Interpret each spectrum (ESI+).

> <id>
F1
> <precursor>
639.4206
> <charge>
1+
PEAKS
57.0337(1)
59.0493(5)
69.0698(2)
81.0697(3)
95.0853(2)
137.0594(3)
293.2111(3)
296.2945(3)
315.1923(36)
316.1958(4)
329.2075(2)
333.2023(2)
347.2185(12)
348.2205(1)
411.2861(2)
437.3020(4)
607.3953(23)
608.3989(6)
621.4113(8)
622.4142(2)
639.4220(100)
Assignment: C37H60NaO7+; most likely C37H60O7 as [M+Na]+. No structure assigned. Estimated probability 0.94. RT = 8.5 min.
Assigned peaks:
57.0337 = C3H5O+
59.0493 = C3H7O+
69.0698 = C5H9+
81.0697 = C6H9+
95.0853 = C7H11+
137.0594 = C8H9O2+
293.2111 = C18H29O3+
315.1923 = C18H28NaO3+
329.2075 = C19H30NaO3+
333.2023 = C18H30NaO4+
347.2185 = C19H32NaO4+
411.2861 = C25H40NaO3+
437.3020 = C27H42NaO3+
607.3953 = C36H56NaO6+
621.4113 = C37H58NaO6+
639.4220 = C37H60NaO7+ (precursor)

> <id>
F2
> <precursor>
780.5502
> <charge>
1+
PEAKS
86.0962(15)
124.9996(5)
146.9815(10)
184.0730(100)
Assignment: C44H79NO8P+; most likely C44H78NO8P as [M+H]+. No structure assigned. Estimated probability 0.98. RT = 8.6 min.
Assigned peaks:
86.0962 = C5H12N+
124.9996 = C2H6O4P+
184.0730 = C5H15NO4P+

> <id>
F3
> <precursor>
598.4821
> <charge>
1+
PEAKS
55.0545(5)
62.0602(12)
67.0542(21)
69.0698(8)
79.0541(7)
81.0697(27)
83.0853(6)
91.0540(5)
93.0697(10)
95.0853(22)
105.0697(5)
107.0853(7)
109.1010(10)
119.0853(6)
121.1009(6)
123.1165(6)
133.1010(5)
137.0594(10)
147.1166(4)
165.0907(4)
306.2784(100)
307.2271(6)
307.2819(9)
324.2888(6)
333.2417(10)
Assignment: The ion is best explained as C38H64NO4+. RT = 8.7 min.
Assigned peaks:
55.0545 = C4H7+
67.0542 = C5H7+
69.0698 = C5H9+
79.0541 = C6H7+
81.0697 = C6H9+
83.0853 = C6H11+
91.0540 = C7H7+
93.0697 = C7H9+
95.0853 = C7H11+
105.0697 = C8H9+
107.0853 = C8H11+
109.1010 = C8H13+
119.0853 = C9H11+
123.1165 = C9H15+
133.1010 = C10H13+
137.0594 = C8H9O2+
147.1166 = C11H15+
165.0907 = C10H13O2+
306.2784 = C20H36NO+
307.2271 = C19H31O3+
324.2888 = C20H38NO2+
333.2417 = C21H33O3+

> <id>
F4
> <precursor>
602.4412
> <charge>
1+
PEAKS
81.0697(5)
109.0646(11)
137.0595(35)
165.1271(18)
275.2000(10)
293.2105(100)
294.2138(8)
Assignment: The ion is C36H60NO6+. Another ion of the same compound would help confirm this. Estimated probability 0.90. RT = 8.8 min.
Assigned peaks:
81.0697 = C6H9+
109.0646 = C7H9O+
137.0595 = C8H9O2+
165.1271 = C11H17O+
275.2000 = C18H27O2+
293.2105 = C18H29O3+

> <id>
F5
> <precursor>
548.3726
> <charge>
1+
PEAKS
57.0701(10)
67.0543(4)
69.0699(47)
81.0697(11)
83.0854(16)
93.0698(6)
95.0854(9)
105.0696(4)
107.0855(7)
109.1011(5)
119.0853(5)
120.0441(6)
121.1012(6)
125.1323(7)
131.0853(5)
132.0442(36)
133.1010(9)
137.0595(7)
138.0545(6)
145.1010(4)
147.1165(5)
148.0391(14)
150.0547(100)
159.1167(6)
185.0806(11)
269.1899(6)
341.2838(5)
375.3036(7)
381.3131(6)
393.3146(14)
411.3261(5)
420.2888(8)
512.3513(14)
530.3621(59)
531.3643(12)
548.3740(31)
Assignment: Ion formula probably C35H50NO4+. Estimated probability 0.81. RT = 8.9 min.
Assigned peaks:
57.0701 = C4H9+
67.0543 = C5H7+
69.0699 = C5H9+
81.0697 = C6H9+
83.0854 = C6H11+
93.0698 = C7H9+
95.0854 = C7H11+
105.0696 = C8H9+
107.0855 = C8H11+
109.1011 = C8H13+
119.0853 = C9H11+
120.0441 = C7H6NO+
125.1323 = C9H17+
131.0853 = C10H11+
132.0442 = C8H6NO+
133.1010 = C10H13+
137.0595 = C8H9O2+
138.0545 = C7H8NO2+
145.1010 = C11H13+
147.1165 = C11H15+
148.0391 = C8H6NO2+
150.0547 = C8H8NO2+
159.1167 = C12H15+
185.0806 = C9H13O4+
269.1899 = C19H25O+
341.2838 = C24H37O+
375.3036 = C28H39+
393.3146 = C28H41O+
411.3261 = C28H43O2+
420.2888 = C28H38NO2+
512.3513 = C35H46NO2+
530.3621 = C35H48NO3+
548.3740 = C35H50NO4+ (precursor)

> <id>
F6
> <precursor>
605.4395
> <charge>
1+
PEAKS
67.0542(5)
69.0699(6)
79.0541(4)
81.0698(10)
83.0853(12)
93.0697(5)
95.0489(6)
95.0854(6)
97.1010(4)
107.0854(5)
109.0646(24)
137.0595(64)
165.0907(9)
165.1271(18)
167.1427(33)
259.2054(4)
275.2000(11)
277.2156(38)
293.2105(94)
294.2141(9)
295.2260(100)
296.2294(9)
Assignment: Level 4: C36H60O7 | [M+H]+. RT = 9.3 min.
Assigned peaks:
67.0542 = C5H7+
69.0699 = C5H9+
79.0541 = C6H7+
81.0698 = C6H9+
83.0853 = C6H11+
93.0697 = C7H9+
95.0489 = C6H7O+
95.0854 = C7H11+
97.1010 = C7H13+
107.0854 = C8H11+
109.0646 = C7H9O+
137.0595 = C8H9O2+
165.0907 = C10H13O2+
165.1271 = C11H17O+
167.1427 = C11H19O+
259.2054 = C18H27O+
275.2000 = C18H27O2+
277.2156 = C18H29O2+
293.2105 = C18H29O3+
295.2260 = C18H31O3+

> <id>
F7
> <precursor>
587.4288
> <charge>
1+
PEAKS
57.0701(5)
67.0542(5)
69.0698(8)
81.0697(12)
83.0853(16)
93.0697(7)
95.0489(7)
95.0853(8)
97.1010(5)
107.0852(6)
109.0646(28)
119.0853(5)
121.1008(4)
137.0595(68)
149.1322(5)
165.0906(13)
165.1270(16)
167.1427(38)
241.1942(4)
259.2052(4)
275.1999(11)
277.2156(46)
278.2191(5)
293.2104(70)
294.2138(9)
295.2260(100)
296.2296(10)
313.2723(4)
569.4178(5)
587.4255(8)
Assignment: Ion formula probably C36H59O6+. Estimated probability 0.81. RT = 9.3 min.
Assigned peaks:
57.0701 = C4H9+
67.0542 = C5H7+
69.0698 = C5H9+
81.0697 = C6H9+
83.0853 = C6H11+
93.0697 = C7H9+
95.0489 = C6H7O+
95.0853 = C7H11+
97.1010 = C7H13+
107.0852 = C8H11+
109.0646 = C7H9O+
119.0853 = C9H11+
137.0595 = C8H9O2+
149.1322 = C11H17+
165.0906 = C10H13O2+
165.1270 = C11H17O+
167.1427 = C11H19O+
241.1942 = C18H25+
259.2052 = C18H27O+
275.1999 = C18H27O2+
277.2156 = C18H29O2+
293.2104 = C18H29O3+
295.2260 = C18H31O3+
313.2723 = C19H37O3+
569.4178 = C36H57O5+
587.4255 = C36H59O6+ (precursor)

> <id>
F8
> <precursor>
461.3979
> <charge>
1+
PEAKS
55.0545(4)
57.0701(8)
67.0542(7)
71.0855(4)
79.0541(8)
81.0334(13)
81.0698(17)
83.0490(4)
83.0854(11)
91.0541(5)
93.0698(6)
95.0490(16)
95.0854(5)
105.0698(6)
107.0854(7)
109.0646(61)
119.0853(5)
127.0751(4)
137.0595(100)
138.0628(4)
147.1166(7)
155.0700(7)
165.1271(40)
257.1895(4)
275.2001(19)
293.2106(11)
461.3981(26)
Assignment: Ion formula probably C30H53O3+. Estimated probability 0.62. RT = 9.7 min.
Assigned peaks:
55.0545 = C4H7+
57.0701 = C4H9+
67.0542 = C5H7+
71.0855 = C5H11+
79.0541 = C6H7+
81.0334 = C5H5O+
81.0698 = C6H9+
83.0490 = C5H7O+
83.0854 = C6H11+
91.0541 = C7H7+
93.0698 = C7H9+
95.0490 = C6H7O+
95.0854 = C7H11+
105.0698 = C8H9+
107.0854 = C8H11+
109.0646 = C7H9O+
119.0853 = C9H11+
127.0751 = C7H11O2+
137.0595 = C8H9O2+
147.1166 = C11H15+
155.0700 = C8H11O3+
165.1271 = C11H17O+
275.2001 = C18H27O2+
293.2106 = C18H29O3+
461.3981 = C30H53O3+ (precursor)

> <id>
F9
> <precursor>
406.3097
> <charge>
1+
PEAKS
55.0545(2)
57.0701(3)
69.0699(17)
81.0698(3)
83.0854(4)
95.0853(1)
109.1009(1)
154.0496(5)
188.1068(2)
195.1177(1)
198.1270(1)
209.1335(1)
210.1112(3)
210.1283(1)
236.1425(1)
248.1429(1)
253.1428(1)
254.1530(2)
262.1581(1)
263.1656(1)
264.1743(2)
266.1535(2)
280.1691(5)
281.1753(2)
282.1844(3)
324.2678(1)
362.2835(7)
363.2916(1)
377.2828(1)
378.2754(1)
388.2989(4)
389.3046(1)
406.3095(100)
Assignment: Best formula C28H39NO as [M+H]+; not identified further. RT = 9.7 min.
Assigned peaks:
55.0545 = C4H7+
57.0701 = C4H9+
69.0699 = C5H9+
81.0698 = C6H9+
83.0854 = C6H11+
95.0853 = C7H11+
109.1009 = C8H13+
188.1068 = C12H14NO+
198.1270 = C14H16N+
210.1283 = C15H16N+
236.1425 = C17H18N+
248.1429 = C18H18N+
254.1530 = C17H20NO+
262.1581 = C19H20N+
264.1743 = C19H22N+
266.1535 = C18H20NO+
280.1691 = C19H22NO+
282.1844 = C19H24NO+
324.2678 = C23H34N+
362.2835 = C26H36N+
377.2828 = C27H37O+
388.2989 = C28H38N+
406.3095 = C28H40NO+ (precursor)

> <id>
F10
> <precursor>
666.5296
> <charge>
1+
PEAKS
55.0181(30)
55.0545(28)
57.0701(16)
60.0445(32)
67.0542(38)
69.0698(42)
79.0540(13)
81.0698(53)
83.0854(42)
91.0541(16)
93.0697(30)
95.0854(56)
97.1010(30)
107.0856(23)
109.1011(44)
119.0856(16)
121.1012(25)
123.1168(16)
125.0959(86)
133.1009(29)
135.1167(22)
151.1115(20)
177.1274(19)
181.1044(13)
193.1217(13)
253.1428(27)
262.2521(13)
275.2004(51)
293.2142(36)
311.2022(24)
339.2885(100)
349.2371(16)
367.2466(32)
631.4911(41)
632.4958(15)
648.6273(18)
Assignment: The ion is C39H72NO7+. Estimated probability 0.97. RT = 10.1 min.
Assigned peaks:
55.0181 = C3H3O+
55.0545 = C4H7+
57.0701 = C4H9+
67.0542 = C5H7+
69.0698 = C5H9+
79.0540 = C6H7+
81.0698 = C6H9+
83.0854 = C6H11+
91.0541 = C7H7+
93.0697 = C7H9+
95.0854 = C7H11+
97.1010 = C7H13+
107.0856 = C8H11+
109.1011 = C8H13+
119.0856 = C9H11+
123.1168 = C9H15+
125.0959 = C8H13O+
133.1009 = C10H13+
135.1167 = C10H15+
151.1115 = C10H15O+
177.1274 = C12H17O+
193.1217 = C12H17O2+
253.1428 = C14H21O4+
262.2521 = C18H32N+
275.2004 = C18H27O2+
293.2142 = C21H27N+•
339.2885 = C21H39O3+
349.2371 = C21H33O4+
367.2466 = C21H35O5+
631.4911 = C39H67O6+

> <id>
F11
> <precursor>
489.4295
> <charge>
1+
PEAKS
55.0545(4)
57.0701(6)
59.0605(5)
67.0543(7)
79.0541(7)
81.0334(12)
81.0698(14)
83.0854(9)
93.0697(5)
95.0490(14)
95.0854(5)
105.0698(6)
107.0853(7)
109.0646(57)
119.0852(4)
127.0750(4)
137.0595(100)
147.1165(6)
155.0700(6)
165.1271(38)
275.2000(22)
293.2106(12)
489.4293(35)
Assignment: Formula C32H56O3 ([M+H]+), rings plus double bonds: 5. No structure assigned. RT = 10.1 min.
Assigned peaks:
55.0545 = C4H7+
57.0701 = C4H9+
67.0543 = C5H7+
79.0541 = C6H7+
81.0334 = C5H5O+
81.0698 = C6H9+
83.0854 = C6H11+
93.0697 = C7H9+
95.0490 = C6H7O+
95.0854 = C7H11+
105.0698 = C8H9+
107.0853 = C8H11+
109.0646 = C7H9O+
119.0852 = C9H11+
127.0750 = C7H11O2+
137.0595 = C8H9O2+
147.1165 = C11H15+
155.0700 = C8H11O3+
165.1271 = C11H17O+
275.2000 = C18H27O2+
293.2106 = C18H29O3+
489.4293 = C32H57O3+ (precursor)

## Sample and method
Organism: Alternaria
Instrument: Q Exactive
Study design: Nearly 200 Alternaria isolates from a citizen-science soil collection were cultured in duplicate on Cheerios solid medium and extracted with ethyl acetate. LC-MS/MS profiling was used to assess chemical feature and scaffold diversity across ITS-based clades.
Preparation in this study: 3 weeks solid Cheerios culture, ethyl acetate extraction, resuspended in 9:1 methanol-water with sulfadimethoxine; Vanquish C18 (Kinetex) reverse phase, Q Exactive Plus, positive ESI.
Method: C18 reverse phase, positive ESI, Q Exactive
Extract: ethyl acetate
Time: 3 weeks
Material: fungal culture extract
Title: Chemical and Genetic Fungal Diversity
Tags: LCMS, ALTERNARIA
MassIVE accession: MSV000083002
